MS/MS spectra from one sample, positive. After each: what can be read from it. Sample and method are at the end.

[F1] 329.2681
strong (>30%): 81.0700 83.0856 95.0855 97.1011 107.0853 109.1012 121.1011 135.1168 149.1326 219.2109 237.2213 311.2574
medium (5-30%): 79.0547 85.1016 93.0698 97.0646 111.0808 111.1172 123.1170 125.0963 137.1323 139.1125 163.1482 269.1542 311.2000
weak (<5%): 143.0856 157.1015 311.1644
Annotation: Likely formula C19H36O4 ([M+H]+, ion C19H37O4+). Class: Glycerolipids. Elutes at 608 s.
Peak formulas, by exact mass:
  311.2574 = C19H35O3+
  237.2213 = C16H29O+
  219.2109 = C16H27+
  163.1482 = C12H19+
  157.1015 = C12H13+
  149.1326 = C11H17+
  143.0856 = C11H11+
  139.1125 = C9H15O+
  137.1323 = C10H17+
  135.1168 = C10H15+
  125.0963 = C8H13O+
  123.1170 = C9H15+
  121.1011 = C9H13+
  111.1172 = C8H15+
  111.0808 = C7H11O+
  109.1012 = C8H13+
  107.0853 = C8H11+
  97.1011 = C7H13+
  97.0646 = C6H9O+
  95.0855 = C7H11+
  93.0698 = C7H9+
  85.1016 = C6H13+
  83.0856 = C6H11+
  81.0700 = C6H9+
  79.0547 = C6H7+

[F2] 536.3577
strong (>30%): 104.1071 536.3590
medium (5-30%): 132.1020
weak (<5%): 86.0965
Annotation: Formula C30H49NO7 ([M+H]+), rings plus double bonds: 7. No structure assigned. Elutes at 597 s.
Peak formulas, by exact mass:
  536.3590 = precursor
  132.1020 = C6H14NO2+
  104.1071 = C5H14NO+
  86.0965 = C5H12N+

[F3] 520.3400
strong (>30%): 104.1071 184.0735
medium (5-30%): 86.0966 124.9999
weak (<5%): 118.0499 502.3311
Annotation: LPC 18:2, C26H50NO7P, [M+H]+; lysophosphatidylcholine by its class-specific fragments. Elutes at 603 s.
Peak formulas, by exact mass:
  502.3311 = C26H49NO6P+
  184.0735 = C5H15NO4P+
  124.9999 = C2H6O4P+
  118.0499 = C4H8NO3+
  104.1071 = C5H14NO+
  86.0966 = C5H12N+

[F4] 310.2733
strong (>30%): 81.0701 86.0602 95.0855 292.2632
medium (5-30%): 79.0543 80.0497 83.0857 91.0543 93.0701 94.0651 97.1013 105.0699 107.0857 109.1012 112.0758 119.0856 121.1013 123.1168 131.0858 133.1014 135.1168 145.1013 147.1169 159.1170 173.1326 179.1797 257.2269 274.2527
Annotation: Ion formula C19H36NO2+; adduct and structure open. Elutes at 581 s.
Peak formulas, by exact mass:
  292.2632 = C19H34NO+
  274.2527 = C19H32N+
  257.2269 = C19H29+
  179.1797 = C13H23+
  159.1170 = C12H15+
  147.1169 = C11H15+
  135.1168 = C10H15+
  133.1014 = C10H13+
  131.0858 = C10H11+
  123.1168 = C9H15+
  121.1013 = C9H13+
  119.0856 = C9H11+
  112.0758 = C6H10NO+
  109.1012 = C8H13+
  107.0857 = C8H11+
  105.0699 = C8H9+
  97.1013 = C7H13+
  95.0855 = C7H11+
  94.0651 = C6H8N+
  93.0701 = C7H9+
  91.0543 = C7H7+
  86.0602 = C4H8NO+
  83.0857 = C6H11+
  81.0701 = C6H9+
  80.0497 = C5H6N+
  79.0543 = C6H7+

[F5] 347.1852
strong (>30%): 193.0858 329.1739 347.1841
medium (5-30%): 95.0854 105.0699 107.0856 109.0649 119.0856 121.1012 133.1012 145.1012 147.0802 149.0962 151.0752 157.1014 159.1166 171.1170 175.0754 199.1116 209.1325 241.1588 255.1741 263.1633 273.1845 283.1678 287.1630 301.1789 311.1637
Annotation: Ion formula C20H27O5+; adduct and structure open. Elutes at 482 s.
Peak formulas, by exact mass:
  347.1841 = precursor
  329.1739 = C20H25O4+
  311.1637 = C20H23O3+
  301.1789 = C19H25O3+
  287.1630 = C18H23O3+
  273.1845 = C18H25O2+
  263.1633 = C16H23O3+
  255.1741 = C18H23O+
  241.1588 = C17H21O+
  209.1325 = C16H17+
  199.1116 = C14H15O+
  193.0858 = C11H13O3+
  175.0754 = C11H11O2+
  171.1170 = C13H15+
  159.1166 = C12H15+
  157.1014 = C12H13+
  151.0752 = C9H11O2+
  149.0962 = C10H13O+
  147.0802 = C10H11O+
  133.1012 = C10H13+
  121.1012 = C9H13+
  119.0856 = C9H11+
  109.0649 = C7H9O+
  107.0856 = C8H11+
  105.0699 = C8H9+
  95.0854 = C7H11+

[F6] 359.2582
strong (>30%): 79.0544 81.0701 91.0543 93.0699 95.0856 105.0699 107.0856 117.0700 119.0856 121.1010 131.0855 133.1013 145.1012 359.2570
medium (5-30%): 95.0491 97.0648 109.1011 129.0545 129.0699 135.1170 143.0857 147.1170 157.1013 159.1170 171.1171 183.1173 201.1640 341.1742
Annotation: Ion formula C23H35O3+; adduct and structure open. Elutes at 593 s.
Peak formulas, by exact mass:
  359.2570 = precursor
  201.1640 = C15H21+
  183.1173 = C14H15+
  171.1171 = C13H15+
  159.1170 = C12H15+
  157.1013 = C12H13+
  147.1170 = C11H15+
  143.0857 = C11H11+
  135.1170 = C10H15+
  133.1013 = C10H13+
  131.0855 = C10H11+
  129.0699 = C10H9+
  129.0545 = C6H9O3+
  121.1010 = C9H13+
  119.0856 = C9H11+
  117.0700 = C9H9+
  109.1011 = C8H13+
  107.0856 = C8H11+
  105.0699 = C8H9+
  97.0648 = C6H9O+
  95.0856 = C7H11+
  95.0491 = C6H7O+
  93.0699 = C7H9+
  91.0543 = C7H7+
  81.0701 = C6H9+
  79.0544 = C6H7+

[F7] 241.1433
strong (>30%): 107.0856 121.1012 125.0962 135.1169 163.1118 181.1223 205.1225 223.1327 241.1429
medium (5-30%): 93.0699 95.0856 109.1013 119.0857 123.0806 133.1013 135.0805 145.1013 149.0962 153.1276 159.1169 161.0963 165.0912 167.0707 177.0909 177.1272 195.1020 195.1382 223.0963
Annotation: Likely formula C13H20O4 ([M+H]+, ion C13H21O4+). Elutes at 482 s.
Peak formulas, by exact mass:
  241.1429 = precursor
  223.1327 = C13H19O3+
  205.1225 = C13H17O2+
  195.1382 = C12H19O2+
  195.1020 = C11H15O3+
  181.1223 = C11H17O2+
  177.1272 = C12H17O+
  177.0909 = C11H13O2+
  167.0707 = C9H11O3+
  165.0912 = C10H13O2+
  163.1118 = C11H15O+
  161.0963 = C11H13O+
  159.1169 = C12H15+
  153.1276 = C10H17O+
  149.0962 = C10H13O+
  135.1169 = C10H15+
  135.0805 = C9H11O+
  133.1013 = C10H13+
  125.0962 = C8H13O+
  123.0806 = C8H11O+
  121.1012 = C9H13+
  119.0857 = C9H11+
  109.1013 = C8H13+
  107.0856 = C8H11+
  95.0856 = C7H11+
  93.0699 = C7H9+

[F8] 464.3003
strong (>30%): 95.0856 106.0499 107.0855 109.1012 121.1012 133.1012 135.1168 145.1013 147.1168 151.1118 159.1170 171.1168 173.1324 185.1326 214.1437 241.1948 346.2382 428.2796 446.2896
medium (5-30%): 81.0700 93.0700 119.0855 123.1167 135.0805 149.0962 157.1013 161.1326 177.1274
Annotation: Ion formula C26H42NO6+; adduct and structure open. Elutes at 568 s.
Peak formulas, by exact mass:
  446.2896 = C26H40NO5+
  428.2796 = C26H38NO4+
  346.2382 = C21H32NO3+
  241.1948 = C18H25+
  214.1437 = C11H20NO3+
  185.1326 = C14H17+
  177.1274 = C12H17O+
  173.1324 = C13H17+
  171.1168 = C13H15+
  161.1326 = C12H17+
  159.1170 = C12H15+
  157.1013 = C12H13+
  151.1118 = C10H15O+
  149.0962 = C10H13O+
  147.1168 = C11H15+
  135.1168 = C10H15+
  135.0805 = C9H11O+
  133.1012 = C10H13+
  123.1167 = C9H15+
  121.1012 = C9H13+
  119.0855 = C9H11+
  109.1012 = C8H13+
  107.0855 = C8H11+
  106.0499 = C3H8NO3+
  95.0856 = C7H11+
  93.0700 = C7H9+
  81.0700 = C6H9+

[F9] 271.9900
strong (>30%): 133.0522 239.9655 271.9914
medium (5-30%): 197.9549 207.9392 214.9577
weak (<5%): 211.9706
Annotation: Not annotated. Elutes at 546 s.

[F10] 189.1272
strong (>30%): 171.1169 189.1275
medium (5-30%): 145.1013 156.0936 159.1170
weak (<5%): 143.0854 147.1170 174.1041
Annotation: Ion formula C13H17O+; adduct and structure open. Elutes at 589 s.
Peak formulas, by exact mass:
  189.1275 = precursor
  171.1169 = C13H15+
  159.1170 = C12H15+
  156.0936 = C12H12+•
  147.1170 = C11H15+
  143.0854 = C11H11+

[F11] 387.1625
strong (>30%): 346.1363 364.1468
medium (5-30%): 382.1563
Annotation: Unassigned. Elutes at 528 s.

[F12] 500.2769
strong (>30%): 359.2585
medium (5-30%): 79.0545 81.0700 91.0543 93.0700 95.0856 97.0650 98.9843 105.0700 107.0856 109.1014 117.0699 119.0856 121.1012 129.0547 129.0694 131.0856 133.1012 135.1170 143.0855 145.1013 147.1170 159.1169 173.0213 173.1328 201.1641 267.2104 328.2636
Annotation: LPE 20:5, C25H42NO7P, [M+H]+; lysophosphatidylethanolamine by its class-specific fragments. Elutes at 584 s.
Peak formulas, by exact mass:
  359.2585 = C23H35O3+
  328.2636 = C22H34NO+
  267.2104 = C20H27+
  201.1641 = C15H21+
  173.1328 = C13H17+
  173.0213 = C3H10O6P+
  159.1169 = C12H15+
  147.1170 = C11H15+
  143.0855 = C11H11+
  135.1170 = C10H15+
  133.1012 = C10H13+
  131.0856 = C10H11+
  129.0694 = C10H9+
  129.0547 = C6H9O3+
  121.1012 = C9H13+
  119.0856 = C9H11+
  117.0699 = C9H9+
  109.1014 = C8H13+
  107.0856 = C8H11+
  105.0700 = C8H9+
  98.9843 = H4O4P+
  97.0650 = C6H9O+
  95.0856 = C7H11+
  93.0700 = C7H9+
  91.0543 = C7H7+
  81.0700 = C6H9+
  79.0545 = C6H7+

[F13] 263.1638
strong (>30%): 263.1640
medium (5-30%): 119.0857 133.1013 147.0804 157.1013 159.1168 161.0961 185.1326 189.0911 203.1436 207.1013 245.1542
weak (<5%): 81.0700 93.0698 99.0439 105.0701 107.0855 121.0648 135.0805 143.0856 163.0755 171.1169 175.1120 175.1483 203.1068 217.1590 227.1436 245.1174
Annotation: Ion formula C16H23O3+; adduct and structure open. Elutes at 473 s.
Peak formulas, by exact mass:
  263.1640 = precursor
  245.1542 = C16H21O2+
  227.1436 = C16H19O+
  217.1590 = C15H21O+
  207.1013 = C12H15O3+
  203.1436 = C14H19O+
  203.1068 = C13H15O2+
  189.0911 = C12H13O2+
  185.1326 = C14H17+
  175.1483 = C13H19+
  175.1120 = C12H15O+
  171.1169 = C13H15+
  163.0755 = C10H11O2+
  161.0961 = C11H13O+
  159.1168 = C12H15+
  157.1013 = C12H13+
  147.0804 = C10H11O+
  143.0856 = C11H11+
  135.0805 = C9H11O+
  133.1013 = C10H13+
  121.0648 = C8H9O+
  119.0857 = C9H11+
  107.0855 = C8H11+
  105.0701 = C8H9+
  99.0439 = C5H7O2+
  93.0698 = C7H9+
  81.0700 = C6H9+

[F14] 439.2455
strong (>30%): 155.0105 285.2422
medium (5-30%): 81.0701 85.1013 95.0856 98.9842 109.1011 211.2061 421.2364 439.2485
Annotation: Ion formula C20H40O8P+; adduct and structure open. Elutes at 584 s.
Peak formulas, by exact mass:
  439.2485 = precursor
  421.2364 = C20H38O7P+
  285.2422 = C17H33O3+
  211.2061 = C14H27O+
  155.0105 = C3H8O5P+
  109.1011 = C8H13+
  98.9842 = H4O4P+
  95.0856 = C7H11+
  85.1013 = C6H13+
  81.0701 = C6H9+

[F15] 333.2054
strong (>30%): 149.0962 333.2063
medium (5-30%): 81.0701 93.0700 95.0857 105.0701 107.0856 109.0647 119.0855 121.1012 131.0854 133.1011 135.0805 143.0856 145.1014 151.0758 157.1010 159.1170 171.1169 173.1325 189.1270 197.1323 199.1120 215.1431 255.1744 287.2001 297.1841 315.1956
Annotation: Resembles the [M+H-H2O]+ spectrum of 7-hydroxy-1,4a-dimethyl-9-oxo-7-propan-2-yl-2,3,4,4b,5,6,10,10a-octahydrophenanthrene-1-carboxylic acid (CC(C)C1(O)C=C2C(=O)CC3C(C)(C(=O)O)CCCC3(C)C2CC1, m/z 317.2111); the precursor differs by +O. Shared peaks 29, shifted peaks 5. That gives C20H29O4+. The formula is firmer than the structure. Elutes at 566 s.
Peak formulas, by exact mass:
  333.2063 = precursor
  315.1956 = C20H27O3+
  287.2001 = C19H27O2+
  215.1431 = C15H19O+
  199.1120 = C14H15O+
  197.1323 = C15H17+
  189.1270 = C13H17O+
  173.1325 = C13H17+
  171.1169 = C13H15+
  159.1170 = C12H15+
  157.1010 = C12H13+
  149.0962 = C10H13O+
  143.0856 = C11H11+
  135.0805 = C9H11O+
  133.1011 = C10H13+
  131.0854 = C10H11+
  121.1012 = C9H13+
  119.0855 = C9H11+
  109.0647 = C7H9O+
  107.0856 = C8H11+
  105.0701 = C8H9+
  95.0857 = C7H11+
  93.0700 = C7H9+
  81.0701 = C6H9+

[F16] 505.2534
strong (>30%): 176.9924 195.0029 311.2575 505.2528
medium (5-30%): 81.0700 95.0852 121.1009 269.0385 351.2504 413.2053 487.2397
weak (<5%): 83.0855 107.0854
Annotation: [M+Na]+ of LPG 16:1, C22H43O9P. Elutes at 608 s.
Peak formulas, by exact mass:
  505.2528 = precursor
  413.2053 = C19H35NaO6P+
  351.2504 = C19H36NaO4+
  311.2575 = C19H35O3+
  195.0029 = C3H9NaO6P+
  176.9924 = C3H7NaO5P+
  121.1009 = C9H13+
  107.0854 = C8H11+
  95.0852 = C7H11+
  83.0855 = C6H11+
  81.0700 = C6H9+

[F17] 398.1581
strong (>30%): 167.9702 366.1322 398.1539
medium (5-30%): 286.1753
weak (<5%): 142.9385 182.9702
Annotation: Unknown. Elutes at 513 s.

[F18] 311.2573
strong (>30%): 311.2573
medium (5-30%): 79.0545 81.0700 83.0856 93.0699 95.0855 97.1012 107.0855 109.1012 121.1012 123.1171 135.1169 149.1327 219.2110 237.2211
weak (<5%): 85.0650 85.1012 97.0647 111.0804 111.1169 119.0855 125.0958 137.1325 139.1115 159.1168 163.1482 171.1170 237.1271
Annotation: Ion formula C19H35O3+; adduct and structure open. Class: Glycerolipids. Elutes at 607 s.
Peak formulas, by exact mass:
  311.2573 = precursor
  237.2211 = C16H29O+
  219.2110 = C16H27+
  171.1170 = C13H15+
  163.1482 = C12H19+
  159.1168 = C12H15+
  149.1327 = C11H17+
  139.1115 = C9H15O+
  137.1325 = C10H17+
  135.1169 = C10H15+
  125.0958 = C8H13O+
  123.1171 = C9H15+
  121.1012 = C9H13+
  119.0855 = C9H11+
  111.1169 = C8H15+
  111.0804 = C7H11O+
  109.1012 = C8H13+
  107.0855 = C8H11+
  97.1012 = C7H13+
  97.0647 = C6H9O+
  95.0855 = C7H11+
  93.0699 = C7H9+
  85.1012 = C6H13+
  85.0650 = C5H9O+
  83.0856 = C6H11+
  81.0700 = C6H9+
  79.0545 = C6H7+

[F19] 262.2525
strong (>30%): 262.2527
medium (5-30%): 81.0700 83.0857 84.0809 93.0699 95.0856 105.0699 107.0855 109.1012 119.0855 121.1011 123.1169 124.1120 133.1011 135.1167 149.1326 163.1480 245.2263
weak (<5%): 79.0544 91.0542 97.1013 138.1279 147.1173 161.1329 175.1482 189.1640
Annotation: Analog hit: FA 18:2 | [M+H-H2O]+ | delta -0.9840 | +HN -O. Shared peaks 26, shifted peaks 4. Ion formula C18H32N+. Reads as O replaced by NH (such as acid to amide). Treat the relationship as a lead only. Elutes at 569 s.
Peak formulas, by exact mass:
  262.2527 = precursor
  245.2263 = C18H29+
  189.1640 = C14H21+
  175.1482 = C13H19+
  163.1480 = C12H19+
  161.1329 = C12H17+
  149.1326 = C11H17+
  147.1173 = C11H15+
  135.1167 = C10H15+
  133.1011 = C10H13+
  124.1120 = C8H14N+
  123.1169 = C9H15+
  121.1011 = C9H13+
  119.0855 = C9H11+
  109.1012 = C8H13+
  107.0855 = C8H11+
  105.0699 = C8H9+
  97.1013 = C7H13+
  95.0856 = C7H11+
  93.0699 = C7H9+
  91.0542 = C7H7+
  84.0809 = C5H10N+
  83.0857 = C6H11+
  81.0700 = C6H9+
  79.0544 = C6H7+

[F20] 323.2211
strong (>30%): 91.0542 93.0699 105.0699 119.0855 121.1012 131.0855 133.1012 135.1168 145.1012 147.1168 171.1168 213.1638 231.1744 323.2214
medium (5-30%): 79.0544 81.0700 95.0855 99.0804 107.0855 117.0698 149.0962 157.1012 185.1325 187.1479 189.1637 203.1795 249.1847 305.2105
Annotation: Ion formula C19H31O4+; adduct and structure open. Elutes at 548 s.
Peak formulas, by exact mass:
  323.2214 = precursor
  305.2105 = C19H29O3+
  249.1847 = C16H25O2+
  231.1744 = C16H23O+
  213.1638 = C16H21+
  203.1795 = C15H23+
  189.1637 = C14H21+
  187.1479 = C14H19+
  171.1168 = C13H15+
  157.1012 = C12H13+
  149.0962 = C10H13O+
  147.1168 = C11H15+
  135.1168 = C10H15+
  133.1012 = C10H13+
  131.0855 = C10H11+
  121.1012 = C9H13+
  119.0855 = C9H11+
  117.0698 = C9H9+
  107.0855 = C8H11+
  105.0699 = C8H9+
  99.0804 = C6H11O+
  95.0855 = C7H11+
  93.0699 = C7H9+
  91.0542 = C7H7+
  81.0700 = C6H9+
  79.0544 = C6H7+

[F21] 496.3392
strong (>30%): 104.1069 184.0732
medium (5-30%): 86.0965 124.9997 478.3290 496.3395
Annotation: Lipid: LPC 16:0 (C24H50NO7P, [M+H]+). Elutes at 613 s.
Peak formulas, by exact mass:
  496.3395 = precursor
  478.3290 = C24H49NO6P+
  184.0732 = C5H15NO4P+
  124.9997 = C2H6O4P+
  104.1069 = C5H14NO+
  86.0965 = C5H12N+

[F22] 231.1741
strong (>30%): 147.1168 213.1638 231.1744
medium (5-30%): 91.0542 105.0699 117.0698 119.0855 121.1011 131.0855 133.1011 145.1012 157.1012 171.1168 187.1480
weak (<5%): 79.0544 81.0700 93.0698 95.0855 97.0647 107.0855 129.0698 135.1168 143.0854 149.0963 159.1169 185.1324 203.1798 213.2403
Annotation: Ion formula C16H23O+; adduct and structure open. Elutes at 548 s.
Peak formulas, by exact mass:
  231.1744 = precursor
  213.1638 = C16H21+
  203.1798 = C15H23+
  187.1480 = C14H19+
  185.1324 = C14H17+
  171.1168 = C13H15+
  159.1169 = C12H15+
  157.1012 = C12H13+
  149.0963 = C10H13O+
  147.1168 = C11H15+
  143.0854 = C11H11+
  135.1168 = C10H15+
  133.1011 = C10H13+
  131.0855 = C10H11+
  129.0698 = C10H9+
  121.1011 = C9H13+
  119.0855 = C9H11+
  117.0698 = C9H9+
  107.0855 = C8H11+
  105.0699 = C8H9+
  97.0647 = C6H9O+
  95.0855 = C7H11+
  93.0698 = C7H9+
  91.0542 = C7H7+
  81.0700 = C6H9+
  79.0544 = C6H7+

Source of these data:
Source given for the study: environmental samples
Instrument: Q Exactive
Preparation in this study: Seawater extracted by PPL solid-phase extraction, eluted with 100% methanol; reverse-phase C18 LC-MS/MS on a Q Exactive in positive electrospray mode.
Latitude and longitude as deposited: 34.85 N, 121.59 W
Extract: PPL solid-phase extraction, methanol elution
Material: seawater dissolved organic matter
Method: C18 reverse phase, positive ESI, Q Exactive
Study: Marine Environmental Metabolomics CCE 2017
